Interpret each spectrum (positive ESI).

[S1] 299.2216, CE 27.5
67.055:30[C5H7+] 69.071:27[C5H9+] 81.071:51[C6H9+] 85.065:100[C5H9O+] 93.071:41[C7H9+] 95.086:57[C7H11+] 105.070:42[C8H9+] 107.086:34[C8H11+] 109.102:48[C8H13+] 119.086:32[C9H11+] 121.101:30[C9H13+] 133.101:29[C10H13+] 145.101:26[C11H13+] 159.117:39[C12H15+] 227.179:21[C17H23+ loss of H8O4] 245.190:36[C17H25O+ loss of 3 H2O] 263.202:38[C17H27O2+ loss of 2 H2O] 281.212:44[C17H29O3+ loss of H2O]
Interpretation: Composition C17H31O4+; not identified further. Confidence 0.99.

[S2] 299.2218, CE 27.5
55.055:29[C4H7+] 67.055:35[C5H7+] 69.071:25[C5H9+] 81.071:52[C6H9+] 85.065:100[C5H9O+] 91.055:21[C7H7+] 93.070:45[C7H9+] 95.086:69[C7H11+] 105.071:27[C8H9+] 107.086:42[C8H11+] 109.102:40[C8H13+] 119.086:33[C9H11+] 121.102:26[C9H13+] 133.101:23[C10H13+] 145.101:26[C11H13+] 159.117:29[C12H15+] 245.190:29[C17H25O+ loss of 3 H2O] 281.212:38[C17H29O3+ loss of H2O]
Interpretation: Composition C17H31O4+; not identified further. Confidence 0.99.

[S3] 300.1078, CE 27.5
69.034:3 81.034:2 85.029:14[C4H5O2+] 89.060:5[C4H9O2+] 92.050:4 97.029:3 110.060:60[C6H8NO+] 120.045:2 127.039:3 133.086:3 138.055:100[C7H8NO2+] 179.070:3 180.066:3 228.066:2 246.076:4 264.087:12[C13H14NO5+ loss of 2 H2O] 282.097:3 300.107:13[C13H18NO7+ (precursor)]
Interpretation: Likely formula C13H17NO7 ([M+H]+, ion C13H18NO7+). Confidence 0.99.

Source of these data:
Source given for the study: Adiantum capillus-veneris
Instrument: Q Exactive
Title: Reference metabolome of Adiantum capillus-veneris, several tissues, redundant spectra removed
